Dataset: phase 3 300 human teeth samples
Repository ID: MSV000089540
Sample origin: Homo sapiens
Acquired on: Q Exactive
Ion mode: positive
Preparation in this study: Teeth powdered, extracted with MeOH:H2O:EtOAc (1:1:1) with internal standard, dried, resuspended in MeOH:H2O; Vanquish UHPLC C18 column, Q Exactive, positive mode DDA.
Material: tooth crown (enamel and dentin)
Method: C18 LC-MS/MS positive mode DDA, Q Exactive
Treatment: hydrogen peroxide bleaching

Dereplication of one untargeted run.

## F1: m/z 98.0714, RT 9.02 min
30-100%: 57.0453 [C2H5N2+] 81.0450 [C4H5N2+] 98.0715 [C4H8N3+ precursor]
10-30%: 54.0344 [C3H4N+]
0-10%: 71.0607 [C3H7N2+] 82.0483 82.0653
Interpretation: Ion formula C4H8N3+; adduct and structure open.

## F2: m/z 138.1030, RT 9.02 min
30-100%: 58.0293 98.0715 [C4H8N3+] 122.0717 [C6H8N3+]
10-30%: 56.0500 [C3H6N+] 57.0452 [C2H5N2+] 95.0607 [C5H7N2+] 97.0762 [C5H9N2+] 99.0557 99.0916 [C5H11N2+] 123.0918
0-10%: 57.0213 58.0657 [C3H8N+] 59.0609 68.0498 71.0609 [C3H7N2+] 81.0449 [C4H5N2+] 82.0654 [C5H8N+] 83.0607 86.0841 96.0808 98.0479 98.0967 99.0747 111.0917 [C6H11N2+] 112.0875 [C5H10N3+] 116.9720
Interpretation: Ion formula C7H12N3+; adduct and structure open.

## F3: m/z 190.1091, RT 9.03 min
30-100%: 67.0295 [C3H3N2+] 107.0606 [C6H7N2+] 148.0875 [C8H10N3+] 149.0823 [C7H9N4+] 190.1095 [C9H12N5+ precursor]
10-30%: 80.0497 [C5H6N+] 108.0558 [C5H6N3+] 122.0719 [C6H8N3+] 163.0984 [C8H11N4+] 173.0829 [C9H9N4+]
0-10%: 60.9789 107.0546 108.0690 124.0870 [C6H10N3+] 132.0563 [C7H6N3+] 150.0900
Interpretation: Ion formula C9H12N5+; adduct and structure open.

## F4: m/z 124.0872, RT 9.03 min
30-100%: 124.0873 [C6H10N3+ precursor]
10-30%: 83.0606 [C4H7N2+]
0-10%: 71.9814 81.0451 [C4H5N2+] 83.0561 104.0732 107.0606 [C6H7N2+]
Interpretation: Ion formula C6H10N3+; adduct and structure open.

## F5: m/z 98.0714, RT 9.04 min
30-100%: 57.0453 [C2H5N2+] 81.0450 [C4H5N2+] 98.0714 [C4H8N3+ precursor]
10-30%: 54.0344 [C3H4N+]
0-10%: 71.0608 82.0483 82.0653
Interpretation: Ion formula C4H8N3+; adduct and structure open.

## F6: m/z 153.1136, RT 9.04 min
30-100%: 69.0452 [C3H5N2+] 98.0476 110.0716 [C5H8N3+] 138.0666 139.0745
10-30%: 97.0761 [C5H9N2+] 109.0764 [C6H9N2+] 111.0917 [C6H11N2+] 112.0873 [C5H10N3+] 114.1030 [C5H12N3+] 138.1028
0-10%: 58.0657 [C3H8N+] 59.0609 [C2H7N2+] 70.0656 [C4H8N+] 72.0448 72.0813 [C4H10N+] 83.0606 [C4H7N2+] 85.0763 [C4H9N2+] 87.0918 [C4H11N2+] 95.0858 96.0559 [C4H6N3+] 97.0649 109.1012 112.0945 113.0833 [C4H9N4+] 113.0903 113.1077 [C6H13N2+] 137.1074
Interpretation: Ion formula C7H13N4+; adduct and structure open.

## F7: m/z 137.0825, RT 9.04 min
30-100%: 96.0558 [C4H6N3+] 137.0822 [C6H9N4+ precursor]
10-30%: 55.0297 [C2H3N2+] 55.0422 56.0500 [C3H6N+] 69.0452 [C3H5N2+] 83.0606 [C4H7N2+] 95.0604 [C5H7N2+] 97.0764 [C5H9N2+] 109.0765
0-10%: 54.0344 [C3H4N+] 56.0091 93.9625 110.0719 [C5H8N3+] 121.0764
Interpretation: Ion formula C6H9N4+; adduct and structure open.

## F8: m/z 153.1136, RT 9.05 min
30-100%: 112.0507 112.0872 [C5H10N3+] 136.0874 [C7H10N3+] 153.1138 [C7H13N4+ precursor]
10-30%: 68.0499 [C4H6N+] 70.0403 70.0655 [C4H8N+] 71.0607 [C3H7N2+] 85.0398 85.0761 [C4H9N2+] 95.0604 [C5H7N2+] 109.0764 [C6H9N2+] 110.0715 [C5H8N3+] 111.0671 [C4H7N4+] 111.0794 111.0920 [C6H11N2+]
0-10%: 53.0452 59.0611 [C2H7N2+] 71.0239 72.0447 94.0651 95.0243 96.0556 122.0717 [C6H8N3+] 132.9625 135.0919
Interpretation: Ion formula C7H13N4+; adduct and structure open.

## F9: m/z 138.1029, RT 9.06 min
30-100%: 58.0293 98.0714 [C4H8N3+] 122.0716 [C6H8N3+]
10-30%: 81.0450 [C4H5N2+] 95.0606 [C5H7N2+] 98.0477 99.0556 123.0920
0-10%: 56.0500 [C3H6N+] 57.0453 [C2H5N2+] 58.0655 [C3H8N+] 71.0607 [C3H7N2+] 82.0653 [C5H8N+] 97.0763 [C5H9N2+] 99.0747 99.0919 [C5H11N2+] 111.0919 116.9723
Interpretation: Ion formula C7H12N3+; adduct and structure open.

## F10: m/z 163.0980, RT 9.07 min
30-100%: 54.0344 [C3H4N+] 81.0450 [C4H5N2+] 82.0528 122.0716 [C6H8N3+] 123.0794 [C6H9N3+•] 163.0980 [C8H11N4+ precursor]
10-30%: 121.0637 [C6H7N3+•] 136.0872 [C7H10N3+] 140.0819
0-10%: 80.0371 95.0605 [C5H7N2+] 105.0336
Interpretation: Ion formula C8H11N4+; adduct and structure open.

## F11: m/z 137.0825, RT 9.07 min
30-100%: 56.0500 [C3H6N+] 98.0714 [C4H8N3+] 122.0716
10-30%: 57.0452 [C2H5N2+] 58.0293 81.0450 [C4H5N2+] 97.0762 [C5H9N2+] 98.0476
0-10%: 57.0215 82.0652 [C5H8N+] 95.0606 [C5H7N2+] 96.0557 99.0555 116.9724 121.0762
Interpretation: Ion formula C6H9N4+; adduct and structure open.

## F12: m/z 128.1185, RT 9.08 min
30-100%: 111.0920 [C6H11N2+]
10-30%: 70.0655 [C4H8N+] 128.1186 [C6H14N3+ precursor]
0-10%: 59.0609 [C2H7N2+] 60.0449 83.0607 [C4H7N2+] 85.0762 [C4H9N2+]
Interpretation: Ion formula C6H14N3+; adduct and structure open.
Possible structures for C6H13N3 [M+H]+ (probability): 2-(2-methyl-4,5-dihydroimidazol-1-yl)ethanamine, CC1=NCCN1CCN 0.10; other 0.90
